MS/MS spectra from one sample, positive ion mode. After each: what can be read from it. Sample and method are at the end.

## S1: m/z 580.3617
439.343	100	C26H47O5+
440.346	30
99.044	11	C5H7O2+
173.081	8	C8H13O4+
395.315	7	C24H43O4+
441.349	5
215.126	5	C11H19O4+
123.116	4
124.076	4
267.271	3
85.102	3
95.087	3
Interpretation: Ion formula C28H55NO9P+; adduct and structure open. Likely class: Glycerophospholipids. Confidence 0.98. Retention 8.0 min.

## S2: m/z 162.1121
162.112	100	C7H16NO3+ precursor
102.091	77	C5H12NO+
103.039	60	C4H7O3+
85.028	41	C4H5O2+
60.083	8
160.133	6
58.067	5
103.095	4
104.042	2
101.058	2
Interpretation: Ion formula C7H16NO3+; adduct and structure open. Confidence 1.00. Retention 0.2 min.

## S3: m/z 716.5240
337.274	100	C21H37O3+
184.073	84
282.280	53	C18H36NO+
338.278	28
577.519	11	C37H69O4+
174.951	7
124.997	6
185.074	6
575.511	6
81.069	6	C6H9+
713.483	6
Interpretation: Ion formula C39H75NO8P+; adduct and structure open. Likely class: Glycerophospholipids. Confidence 0.99. Retention 9.9 min.

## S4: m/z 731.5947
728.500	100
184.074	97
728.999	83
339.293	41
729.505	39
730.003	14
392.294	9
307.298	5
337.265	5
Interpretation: Not annotated. Retention 9.6 min.

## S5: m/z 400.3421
400.341	100	C23H46NO4+ precursor
85.029	92	C4H5O2+
283.266	23
341.270	20
144.101	19	C7H14NO2+
239.238	10
342.275	5
284.266	4
309.704	3
343.221	3
Interpretation: Fragments are those of a acylcarnitine. Mass fits CAR 16:0, C23H45NO4, as [M+H]+. Retention 7.4 min.

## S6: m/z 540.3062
481.232	100	C23H39NaO7P+
184.073	52
482.235	32
104.106	31	C5H14NO+
146.981	19	C2H5NaO4P+
540.309	13	C26H48NNaO7P+ precursor
335.255	7	C19H36NaO3+
483.243	5
124.999	5
336.262	4
185.078	4
483.193	4
105.110	4
Interpretation: [M+Na]+ of LPC 18:3, C26H48NO7P. Confidence 0.91. Retention 6.5 min.

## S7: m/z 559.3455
297.156	100	C13H21N4O4+
315.166	79	C13H23N4O5+
171.112	45	C8H15N2O2+
86.096	42	C5H12N+
287.172	41
400.256	39
228.134	37	C10H18N3O3+
173.128	33	C8H17N2O2+
269.162	31
202.082	27	C7H12N3O4+
410.242	21	C24H32N3O3+
559.346	21	C25H47N6O8+ precursor
382.246	20
245.185	20	C12H25N2O3+
240.134	17	C11H18N3O3+
428.249	17	C19H34N5O6+
298.159	15
201.124	12	C9H17N2O3+
270.148	11	C17H20NO2+
401.258	11
316.170	10
174.089	9
Interpretation: C25H47N6O8+; most likely C25H46N6O8 as [M+H]+. No structure assigned. Likely class: Carboxylic acids and derivatives. Confidence 0.95. Retention 3.9 min.

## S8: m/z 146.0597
91.054	100	C7H7+
117.057	87	C8H7N+•
118.064	86	C8H8N+
92.057	8
119.064	7
65.039	6	C5H5+
116.048	6
89.036	5
Interpretation: Ion formula C9H8NO+; adduct and structure open. Confidence 1.00. Retention 3.6 min.

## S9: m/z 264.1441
200.127	100	C10H18NO3+
85.028	44	C4H5O2+
86.096	34	C5H12N+
132.100	31
228.125	28
131.058	23
182.116	22	C10H16NO2+
262.166	15
128.106	15	C7H14NO+
144.099	12
137.045	10	C4H9O5+
201.131	10
87.032	9
144.069	8
246.132	7	C11H20NO5+
190.073	7
150.057	7
133.031	6
104.053	6
126.052	5
145.048	5
183.120	5
Interpretation: C11H22NO6+; most likely C11H21NO6 as [M+H]+. No structure assigned. Likely class: Carboxylic acids and derivatives. Confidence 0.95. Retention 0.4 min.
Candidates for C11H21NO6 [M+H]+, with the chance of each: CC(C)CC(NCC(=O)C(O)C(O)CO)C(=O)O, p=19% | CC(C)CC(NCC1(O)OCC(O)C1O)C(=O)O (in silico), p=16% | none of these, p=65%

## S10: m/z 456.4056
456.404	100	C27H54NO4+ precursor
85.028	41	C4H5O2+
184.078	10
397.329	10	C24H45O4+
398.338	7
144.101	5	C7H14NO2+
Interpretation: Lipid: CAR 20:0 (C27H53NO4, [M+H]+). Branching and the place of the chain on the backbone are not determined. Retention 8.7 min.

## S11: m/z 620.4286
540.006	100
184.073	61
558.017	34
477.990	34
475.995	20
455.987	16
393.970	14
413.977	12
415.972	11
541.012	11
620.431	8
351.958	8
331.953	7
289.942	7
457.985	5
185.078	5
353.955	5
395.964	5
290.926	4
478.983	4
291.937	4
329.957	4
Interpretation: [M+H]+ of PC 24:1, C32H62NO8P (rule-based lipid annotation). Retention 8.0 min.

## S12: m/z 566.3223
507.248	100	C25H41NaO7P+
184.073	96
146.981	86	C2H5NaO4P+
508.250	31
361.273	25	C23H37O3+
566.325	22	C28H50NNaO7P+ precursor
383.257	22
362.279	11
86.098	8
125.000	7	C2H6O4P+
129.062	6
509.264	6	C25H43NaO7P+
148.986	5
104.107	5	C5H14NO+
121.099	4
384.259	4
240.104	4
147.118	4
Interpretation: Ion formula C28H50NNaO7P+; adduct and structure open. Likely class: Glycerophospholipids. Confidence 0.94. Retention 6.7 min.

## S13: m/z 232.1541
85.029	100	C4H5O2+
232.156	14	C11H22NO4+ precursor
144.101	12	C7H14NO2+
173.081	9	C8H13O4+
129.076	4
84.960	4
Interpretation: Fragments are those of a acylcarnitine. Mass fits CAR 4:0, C11H21NO4, as [M+H]+. Retention 0.6 min.

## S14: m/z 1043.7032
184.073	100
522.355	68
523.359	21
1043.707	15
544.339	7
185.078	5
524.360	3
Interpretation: Ion formula C52H105N2O14P2+; adduct and structure open. Likely class: Glycerophospholipids. Confidence 0.90. Retention 7.1 min.

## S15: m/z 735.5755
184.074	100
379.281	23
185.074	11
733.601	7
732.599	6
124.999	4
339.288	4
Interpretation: Unassigned. Retention 8.6 min.

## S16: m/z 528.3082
387.290	100	C25H39O3+
388.293	37
119.086	11	C9H11+
91.055	11
133.100	8	C10H13+
131.085	7	C10H11+
135.116	5	C10H15+
356.292	5	C24H38NO+
93.070	5	C7H9+
121.103	5
389.298	4
81.070	4	C6H9+
95.087	4
105.070	4	C8H9+
107.084	4	C8H11+
159.114	4
109.102	4
147.114	4
79.054	3
161.133	3
Interpretation: lysophosphatidylethanolamine; LPE 22:5; C27H46NO7P; [M+H]+. Double-bond position and branching are not determined. Retention 6.8 min.

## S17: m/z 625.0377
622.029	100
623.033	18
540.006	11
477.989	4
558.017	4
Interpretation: Unassigned. Retention 1.7 min.

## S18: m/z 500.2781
359.258	100	C23H35O3+
360.261	29
131.085	13	C10H11+
129.056	12	C9H7N+•
91.054	11	C7H7+
105.070	10	C8H9+
133.102	9
93.069	8	C7H9+
159.117	8	C12H15+
119.086	8
328.262	8	C22H34NO+
197.131	7	C15H17+
107.085	7	C8H11+
95.088	6
117.069	6	C9H9+
145.099	6
267.212	6	C20H27+
135.117	6	C10H15+
157.101	5	C12H13+
123.083	5
132.090	5
201.161	5
Interpretation: Fragments are those of a lysophosphatidylethanolamine. Mass fits LPE 20:5, C25H42NO7P, as [M+H]+. Double-bond position and branching are not determined. Retention 6.4 min.

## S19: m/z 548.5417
264.270	100	C18H34N+
265.271	22
282.280	16
252.271	13
283.284	7
Interpretation: Level 3: Cer 18:1;O2/18:0 | C36H71NO3 | [M+H-H2O]+. Retention 12.1 min.

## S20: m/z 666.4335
345.240	100	C22H33O3+
184.073	76
346.241	21
666.431	6	C33H65NO10P+ precursor
185.071	4
Interpretation: Ion formula C33H65NO10P+; adduct and structure open. Likely class: Glycerophospholipids. Confidence 0.96. Retention 7.7 min.

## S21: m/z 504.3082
363.289	100	C23H39O3+
184.073	38
364.292	27
332.298	7
104.106	7	C5H14NO+
95.086	5	C7H11+
81.070	5	C6H9+
123.115	4
107.085	4	C8H11+
365.293	4
135.118	4
Interpretation: Ion formula C25H47NO7P+; adduct and structure open. Likely class: Glycerophospholipids. Confidence 1.00. Retention 6.9 min.

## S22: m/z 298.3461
298.347	100	C20H44N+ precursor
158.190	16	C10H24N+
186.221	12	C12H28N+
159.195	3
Interpretation: Ion formula C20H44N+; adduct and structure open. Likely class: Organonitrogen compounds. Confidence 1.00. Retention 7.3 min.

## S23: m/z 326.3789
326.379	100	C22H48N+ precursor
186.222	26	C12H28N+
184.206	4	C12H26N+
187.227	2
Interpretation: [M]+ of C22H48N: Didecyl-dimethylammonium, CCCCCCCCCC[N+](C)(C)CCCCCCCCCC, or an isomer much like it. Likely class: Organonitrogen compounds. Confidence 0.96. Retention 7.9 min.
Candidates for C22H48N [M]+, with the chance of each: Didecyl-dimethylammonium, CCCCCCCCCC[N+](C)(C)CCCCCCCCCC, p=96% | none of these, p=4%

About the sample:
Source given for the study: food metagenome
Acquired on: maXis
Material: beef
Extract: ethanol
Method: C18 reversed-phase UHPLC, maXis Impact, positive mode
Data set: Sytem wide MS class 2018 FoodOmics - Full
